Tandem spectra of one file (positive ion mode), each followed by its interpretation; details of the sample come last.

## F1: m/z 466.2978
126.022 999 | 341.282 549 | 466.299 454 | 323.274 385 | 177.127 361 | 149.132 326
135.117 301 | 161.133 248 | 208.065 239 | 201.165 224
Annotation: The ion is C26H44NO4S+. (p = 1.00). Retention time: 310 s.
Peak assignments: m/z 126.022 C2H8NO3S+; m/z 135.117 C10H15+; m/z 149.132 C11H17+; m/z 161.133 C12H17+; m/z 177.127 C12H17O+; m/z 323.274 C24H35+; m/z 341.282 C24H37O+; m/z 466.299 C26H44NO4S+ precursor

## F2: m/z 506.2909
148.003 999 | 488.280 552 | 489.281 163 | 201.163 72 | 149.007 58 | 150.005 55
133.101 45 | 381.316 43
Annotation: Likely formula C26H45NO5S ([M+Na]+, ion C26H45NNaO5S+). (p = 0.95). Retention time: 310 s.
Structure candidates for C26H45NO5S [M+Na]+, most likely first: CC(CCC(=O)NCCS(=O)(=O)O)C1CCC2C3C(O)CC4CCCCC4(C)C3CCC12C, p=0.08; CC(CCC(=O)NCCS(=O)(=O)O)C1CCC2C3CCC4CC(O)CCC4(C)C3CC(C)C12, p=0.04; something else, p=0.88
Peak assignments: m/z 133.101 C10H13+; m/z 201.163 C15H21+; m/z 488.280 C26H43NNaO4S+ loss of H2O

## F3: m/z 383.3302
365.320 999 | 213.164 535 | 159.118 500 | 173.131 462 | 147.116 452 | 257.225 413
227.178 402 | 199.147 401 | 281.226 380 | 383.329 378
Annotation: The ion is C27H43O+. (p = 0.99). Retention time: 314 s.
Peak assignments: m/z 147.116 C11H15+; m/z 173.131 C13H17+; m/z 199.147 C15H19+; m/z 213.164 C16H21+; m/z 227.178 C17H23+; m/z 257.225 C19H29+; m/z 281.226 C21H29+; m/z 365.320 C27H41+ loss of H2O; m/z 383.329 C27H43O+ precursor

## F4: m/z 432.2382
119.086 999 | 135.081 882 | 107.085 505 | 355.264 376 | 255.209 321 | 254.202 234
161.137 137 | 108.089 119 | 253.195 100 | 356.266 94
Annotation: The ion is C24H34NO6+. (p = 0.97). Retention time: 322 s.
Peak assignments: m/z 107.085 C8H11+; m/z 119.086 C9H11+; m/z 135.081 C9H11O+; m/z 253.195 C19H25+; m/z 254.202 C19H26+•; m/z 255.209 C19H27+

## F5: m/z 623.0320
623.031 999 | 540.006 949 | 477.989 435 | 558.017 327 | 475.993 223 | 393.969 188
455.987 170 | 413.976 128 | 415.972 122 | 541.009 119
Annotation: No confident match or formula. Retention time: 323 s.

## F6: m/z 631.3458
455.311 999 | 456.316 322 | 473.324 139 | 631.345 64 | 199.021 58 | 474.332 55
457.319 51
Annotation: The ion is C33H52NaO10+. Another ion of the same compound would help confirm this. (p = 0.96). Retention time: 328 s.
Peak assignments: m/z 199.021 C6H8NaO6+; m/z 455.311 C27H44NaO4+; m/z 631.345 C33H52NaO10+ precursor

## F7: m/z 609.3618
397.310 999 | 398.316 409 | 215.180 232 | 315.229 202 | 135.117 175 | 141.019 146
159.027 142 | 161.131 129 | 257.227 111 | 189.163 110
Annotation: The ion is C33H53O10+. (p = 0.98). Retention time: 328 s.
Peak assignments: m/z 135.117 C10H15+; m/z 161.131 C12H17+; m/z 189.163 C14H21+; m/z 215.180 C16H23+; m/z 257.227 C19H29+; m/z 397.310 C27H41O2+

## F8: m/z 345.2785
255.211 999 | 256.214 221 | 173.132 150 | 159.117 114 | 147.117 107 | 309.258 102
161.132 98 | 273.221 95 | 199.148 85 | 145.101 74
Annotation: The ion is C23H37O2+. (p = 0.99). Retention time: 329 s.
Structure candidates for C23H36O2 [M+H]+, most likely first: CC(=O)C(C)C1CCC2C3CC=C4CC(O)CCC4(C)C3CCC12C, p=0.19; something else, p=0.81
Peak assignments: m/z 145.101 C11H13+; m/z 147.117 C11H15+; m/z 159.117 C12H15+; m/z 161.132 C12H17+; m/z 173.132 C13H17+; m/z 199.148 C15H19+; m/z 255.211 C19H27+ loss of C4H10O2; m/z 273.221 C19H29O+ loss of C4H8O; m/z 309.258 C23H33+ loss of 2 H2O

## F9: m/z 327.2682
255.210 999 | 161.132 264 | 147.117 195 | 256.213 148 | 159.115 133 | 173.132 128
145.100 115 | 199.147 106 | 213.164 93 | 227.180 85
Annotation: The ion is C23H35O+. (p = 1.00). Retention time: 330 s.
Peak assignments: m/z 145.100 C11H13+; m/z 147.117 C11H15+; m/z 161.132 C12H17+; m/z 173.132 C13H17+; m/z 199.147 C15H19+; m/z 213.164 C16H21+; m/z 227.180 C17H23+; m/z 255.210 C19H27+ loss of C4H8O

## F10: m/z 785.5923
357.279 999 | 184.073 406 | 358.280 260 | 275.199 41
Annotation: [2M+H]+, C24H40O4, CC(CCC(=O)O)C1CCC2C3C(O)CC4CC(O)CCC4(C)C3CCC12C, ChenoDeoxyCholic acid [level 2] The spectrum does not separate it from Hyodeoxycholic acid (CC(CCC(=O)O)C1CCC2C3CC(O)C4CC(O)CCC4(C)C3CCC12C). Retention time: 331 s.
Peak assignments: m/z 275.199 C18H27O2+; m/z 357.279 C24H37O2+

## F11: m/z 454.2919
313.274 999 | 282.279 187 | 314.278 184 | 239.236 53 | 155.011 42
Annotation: Lipid: LPE 16:0 (C21H44NO7P, [M+H]+). Retention time: 347 s.
Peak assignments: m/z 155.011 C3H8O5P+; m/z 239.236 C16H31O+; m/z 282.279 C18H36NO+; m/z 313.274 C19H37O3+

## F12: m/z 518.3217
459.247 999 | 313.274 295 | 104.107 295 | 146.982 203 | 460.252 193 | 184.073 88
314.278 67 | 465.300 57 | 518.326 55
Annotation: Lipid LPC 16:0 (C24H50NO7P, [M+Na]+); chains and positions are not fixed. (p = 0.96). Retention time: 350 s.
Peak assignments: m/z 104.107 C5H14NO+; m/z 146.982 C2H5NaO4P+; m/z 313.274 C19H37O3+; m/z 459.247 C21H41NaO7P+ loss of C3H9N; m/z 518.326 C24H50NNaO7P+ precursor

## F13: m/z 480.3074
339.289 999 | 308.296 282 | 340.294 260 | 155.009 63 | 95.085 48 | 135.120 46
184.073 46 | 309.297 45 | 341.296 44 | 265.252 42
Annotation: Fragments are those of a lysophosphatidylethanolamine. Mass fits LPE 18:1, C23H46NO7P, as [M+H]+. Retention time: 356 s.
Peak assignments: m/z 95.085 C7H11+; m/z 265.252 C18H33O+; m/z 339.289 C21H39O3+

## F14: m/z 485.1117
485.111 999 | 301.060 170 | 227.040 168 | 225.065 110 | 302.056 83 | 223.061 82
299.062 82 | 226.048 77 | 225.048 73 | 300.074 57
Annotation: The ion is C23H21F3N2NaO3S+. Another ion of the same compound would help confirm this. (p = 0.90). Retention time: 422 s.

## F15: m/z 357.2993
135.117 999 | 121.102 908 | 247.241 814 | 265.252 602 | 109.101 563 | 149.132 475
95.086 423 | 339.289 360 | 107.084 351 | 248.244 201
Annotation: Likely formula C21H40O4 ([M+H]+, ion C21H41O4+). Class: Glycerolipids. (p = 0.95). Retention time: 432 s.
Peak assignments: m/z 95.086 C7H11+; m/z 109.101 C8H13+; m/z 121.102 C9H13+; m/z 135.117 C10H15+; m/z 149.132 C11H17+; m/z 247.241 C18H31+; m/z 265.252 C18H33O+ loss of C3H8O3; m/z 339.289 C21H39O3+ loss of H2O

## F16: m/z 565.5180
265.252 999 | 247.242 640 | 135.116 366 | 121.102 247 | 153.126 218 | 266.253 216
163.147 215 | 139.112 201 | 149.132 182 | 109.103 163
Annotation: The ion is C36H69O4+. (p = 1.00). Retention time: 453 s.
Peak assignments: m/z 121.102 C9H13+; m/z 135.116 C10H15+; m/z 139.112 C9H15O+; m/z 149.132 C11H17+; m/z 153.126 C10H17O+; m/z 163.147 C12H19+; m/z 247.242 C18H31+; m/z 265.252 C18H33O+

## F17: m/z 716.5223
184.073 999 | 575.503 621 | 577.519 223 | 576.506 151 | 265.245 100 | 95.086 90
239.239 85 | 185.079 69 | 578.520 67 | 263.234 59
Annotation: The ion is C39H75NO8P+. (p = 1.00). Retention time: 464 s.
Peak assignments: m/z 95.086 C7H11+; m/z 184.073 C5H15NO4P+; m/z 575.503 C37H67O4+; m/z 577.519 C37H69O4+

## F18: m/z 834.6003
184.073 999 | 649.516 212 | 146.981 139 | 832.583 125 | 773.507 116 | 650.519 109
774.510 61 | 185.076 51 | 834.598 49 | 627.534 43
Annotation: Lipid PC 40:6 (C48H84NO8P, [M+H]+); chains and positions are not fixed. (p = 0.96). Retention time: 477 s.
Peak assignments: m/z 184.073 C5H15NO4P+; m/z 627.534 C41H71O4+; m/z 834.598 C48H85NO8P+ precursor

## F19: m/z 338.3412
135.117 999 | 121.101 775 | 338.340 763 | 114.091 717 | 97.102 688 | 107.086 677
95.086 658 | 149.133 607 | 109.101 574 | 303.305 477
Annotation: [M+H]+ of FA 22:1 amide, C22H43NO; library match, given at the level the spectrum supports. Double-bond position and branching are not determined. Retention time: 495 s.
Peak assignments: m/z 95.086 C7H11+; m/z 97.102 C7H13+; m/z 107.086 C8H11+; m/z 109.101 C8H13+; m/z 114.091 C6H12NO+; m/z 121.101 C9H13+; m/z 135.117 C10H15+; m/z 149.133 C11H17+; m/z 303.305 C22H39+ loss of H2O + NH3; m/z 338.340 C22H44NO+ precursor

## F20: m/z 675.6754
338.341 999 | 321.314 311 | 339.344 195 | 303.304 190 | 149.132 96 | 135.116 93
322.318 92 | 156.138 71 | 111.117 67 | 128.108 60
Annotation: The ion is C44H87N2O2+. Class: Fatty Acyls. (p = 0.99). Retention time: 496 s.
Peak assignments: m/z 111.117 C8H15+; m/z 128.108 C7H14NO+; m/z 135.116 C10H15+; m/z 149.132 C11H17+; m/z 156.138 C9H18NO+; m/z 303.304 C22H39+; m/z 321.314 C22H41O+; m/z 338.341 C22H44NO+

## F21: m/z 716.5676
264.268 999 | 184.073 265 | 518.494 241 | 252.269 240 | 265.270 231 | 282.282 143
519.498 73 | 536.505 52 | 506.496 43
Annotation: Likely formula C40H77NO9 ([M+H]+, ion C40H78NO9+). Class: Sphingolipids. (p = 0.99). Retention time: 502 s.
Peak assignments: m/z 184.073 C9H12O4+•; m/z 252.269 C17H34N+; m/z 264.268 C18H34N+; m/z 518.494 C34H64NO2+; m/z 536.505 C34H66NO3+

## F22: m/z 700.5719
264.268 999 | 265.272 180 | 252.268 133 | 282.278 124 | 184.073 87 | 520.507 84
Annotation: Head-group and chain ions give hexosylceramide: HexCer 18:1;O2/16:0, C40H77NO8, [M+H]+. Double-bond positions are not determined. Retention time: 513 s.
Peak assignments: m/z 252.268 C17H34N+; m/z 264.268 C18H34N+; m/z 282.278 C18H36NO+; m/z 520.507 C34H66NO2+

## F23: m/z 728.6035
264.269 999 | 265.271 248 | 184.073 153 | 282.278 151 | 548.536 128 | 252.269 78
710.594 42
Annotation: Fragments are those of a hexosylceramide. Mass fits HexCer 18:1;O2/18:0, C42H81NO8, as [M+H]+. Retention time: 539 s.
Peak assignments: m/z 252.269 C17H34N+; m/z 264.269 C18H34N+; m/z 282.278 C18H36NO+; m/z 710.594 C42H80NO7+ loss of H2O

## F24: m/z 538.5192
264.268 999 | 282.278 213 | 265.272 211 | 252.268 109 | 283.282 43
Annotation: Cer 18:1;O2/16:0, C34H67NO3, [M+H]+; ceramide by its class-specific fragments. Retention time: 558 s.
Peak assignments: m/z 252.268 C17H34N+; m/z 264.268 C18H34N+; m/z 282.278 C18H36NO+

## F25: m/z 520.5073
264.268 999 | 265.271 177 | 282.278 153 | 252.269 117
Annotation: Head-group and chain ions give ceramide: Cer 18:1;O2/16:0, C34H67NO3, [M+H-H2O]+. Retention time: 560 s.
Peak assignments: m/z 252.269 C17H34N+; m/z 264.268 C18H34N+; m/z 282.278 C18H36NO+

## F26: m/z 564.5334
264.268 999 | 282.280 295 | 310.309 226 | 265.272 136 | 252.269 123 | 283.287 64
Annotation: Lipid: Cer 18:1;O2/18:1 (C36H69NO3, [M+H]+). Retention time: 563 s.
Peak assignments: m/z 252.269 C17H34N+; m/z 264.268 C18H34N+; m/z 282.280 C18H36NO+; m/z 310.309 C20H40NO+

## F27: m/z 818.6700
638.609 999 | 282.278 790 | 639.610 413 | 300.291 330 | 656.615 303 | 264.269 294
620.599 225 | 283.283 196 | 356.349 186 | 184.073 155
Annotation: Likely formula C46H91NO10 ([M+H]+, ion C46H92NO10+). (p = 0.98). Retention time: 569 s.
Peak assignments: m/z 184.073 C9H12O4+•; m/z 264.269 C18H34N+; m/z 282.278 C18H36NO+; m/z 620.599 C40H78NO3+; m/z 638.609 C40H80NO4+; m/z 656.615 C40H82NO5+

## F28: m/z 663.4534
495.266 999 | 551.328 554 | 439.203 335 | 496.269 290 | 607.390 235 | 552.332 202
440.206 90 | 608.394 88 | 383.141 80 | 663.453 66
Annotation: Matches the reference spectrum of Tris(2,4-di-tert-butylphenyl)phosphate. Formula C42H63O4P, ion [M+H]+, structure CC(C)(C)c1ccc(OP(=O)(Oc2ccc(C(C)(C)C)cc2C(C)(C)C)Oc2ccc(C(C)(C)C)cc2C(C)(C)C)c(C(C)(C)C)c1. Retention time: 586 s.
Peak assignments: m/z 383.141 C22H24O4P+; m/z 439.203 C26H32O4P+; m/z 495.266 C30H40O4P+; m/z 551.328 C34H48O4P+; m/z 607.390 C38H56O4P+ loss of C4H8; m/z 663.453 C42H64O4P+ precursor

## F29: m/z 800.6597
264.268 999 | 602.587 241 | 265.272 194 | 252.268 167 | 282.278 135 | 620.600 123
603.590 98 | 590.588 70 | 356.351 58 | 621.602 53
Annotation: Likely formula C46H89NO9 ([M+H]+, ion C46H90NO9+). (p = 0.99). Retention time: 589 s.
Peak assignments: m/z 252.268 C17H34N+; m/z 264.268 C18H34N+; m/z 282.278 C18H36NO+; m/z 356.351 C22H46NO2+; m/z 590.588 C39H76NO2+; m/z 602.587 C40H76NO2+; m/z 620.600 C40H78NO3+

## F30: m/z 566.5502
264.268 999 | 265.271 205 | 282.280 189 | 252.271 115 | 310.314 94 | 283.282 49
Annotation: Lipid: Cer 18:1;O2/18:0 (C36H71NO3, [M+H]+). Retention time: 592 s.
Peak assignments: m/z 264.268 C18H34N+

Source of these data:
Study organism: Chordata
Instrument: maXis
This injection: animal group: birds; extract: methanol (100%); health: no disease reported; method: C18 reverse phase, ESI positive, maXis Impact HD; material: feces (bile acid extract)
Project: TEST Bile Acids
